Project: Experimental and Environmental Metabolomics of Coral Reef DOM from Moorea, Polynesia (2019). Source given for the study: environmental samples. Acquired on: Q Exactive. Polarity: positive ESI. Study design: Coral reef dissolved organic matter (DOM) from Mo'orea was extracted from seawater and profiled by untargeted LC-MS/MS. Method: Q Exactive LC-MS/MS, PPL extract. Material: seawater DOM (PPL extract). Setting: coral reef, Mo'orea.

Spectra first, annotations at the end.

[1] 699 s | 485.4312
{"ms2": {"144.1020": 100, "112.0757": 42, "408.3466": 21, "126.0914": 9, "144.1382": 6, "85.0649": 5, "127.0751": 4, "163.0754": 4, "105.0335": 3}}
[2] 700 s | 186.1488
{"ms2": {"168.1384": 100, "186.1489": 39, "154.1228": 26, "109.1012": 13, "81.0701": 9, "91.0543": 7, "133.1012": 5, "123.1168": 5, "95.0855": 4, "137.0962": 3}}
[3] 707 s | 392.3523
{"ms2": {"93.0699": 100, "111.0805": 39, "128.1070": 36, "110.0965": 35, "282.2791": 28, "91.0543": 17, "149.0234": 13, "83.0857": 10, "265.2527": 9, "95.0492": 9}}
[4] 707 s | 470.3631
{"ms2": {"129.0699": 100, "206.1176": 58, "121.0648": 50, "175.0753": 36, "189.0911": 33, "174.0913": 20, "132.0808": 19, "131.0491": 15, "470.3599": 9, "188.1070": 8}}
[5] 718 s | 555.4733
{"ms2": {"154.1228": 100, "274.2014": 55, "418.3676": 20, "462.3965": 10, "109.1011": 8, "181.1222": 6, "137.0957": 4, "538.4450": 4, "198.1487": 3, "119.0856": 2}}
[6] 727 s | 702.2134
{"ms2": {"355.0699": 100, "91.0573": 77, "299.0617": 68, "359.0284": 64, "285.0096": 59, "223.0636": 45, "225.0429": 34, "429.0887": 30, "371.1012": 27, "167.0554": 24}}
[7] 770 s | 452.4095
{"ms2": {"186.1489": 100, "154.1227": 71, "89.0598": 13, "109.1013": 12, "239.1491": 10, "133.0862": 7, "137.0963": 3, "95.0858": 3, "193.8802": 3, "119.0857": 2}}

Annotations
1 (485.4312): Best ion formula, uncertain: C28H57N2O4+. This ion alone may not settle the call.
Fragment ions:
408.3466 C25H46NO3+ (C3H11NO lost)
144.1382 C8H18NO+
144.1020 C7H14NO2+
126.0914 C7H12NO+
112.0757 C6H10NO+
85.0649 C5H9O+
2 (186.1488): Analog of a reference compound (NCC1(CC(=O)O)CC2CCC2C1); mass difference +2.0157, +H2. So [M+H]+ of C10H19NO2. Treat the relationship as a lead only.
Fragment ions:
186.1489 C10H20NO2+ (precursor)
168.1384 C10H18NO+ (H2O lost)
133.1012 C10H13+ (2 H2O + NH3 lost)
123.1168 C9H15+ (CH5NO2 lost)
109.1012 C8H13+ (C2H7NO2 lost)
95.0855 C7H11+ (C3H9NO2 lost)
91.0543 C7H7+ (C3H13NO2 lost)
81.0701 C6H9+
3 (392.3523): Composition C25H46NO2+; not identified further.
Fragment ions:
282.2791 C18H36NO+
265.2527 C18H33O+
128.1070 C7H14NO+
111.0805 C7H11O+
110.0965 C7H12N+
95.0492 C6H7O+
93.0699 C7H9+
91.0543 C7H7+
83.0857 C6H11+
4 (470.3631): Best ion formula, uncertain: C30H48NO3+.
Fragment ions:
470.3599 C30H48NO3+ (precursor)
206.1176 C12H16NO2+
189.0911 C12H13O2+
188.1070 C12H14NO+
175.0753 C11H11O2+
174.0913 C11H12NO+
132.0808 C9H10N+
131.0491 C9H7O+
129.0699 C10H9+
121.0648 C8H9O+
5 (555.4733): Composition C32H63N2O5+; not identified further.
Fragment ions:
274.2014 C14H28NO4+
181.1222 C11H17O2+
154.1228 C9H16NO+
137.0957 C9H13O+
109.1011 C8H13+
6 (702.2134): Unknown.
7 (452.4095): Composition C28H54NO3+; not identified further.
Fragment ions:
186.1489 C10H20NO2+
154.1227 C9H16NO+
109.1013 C8H13+
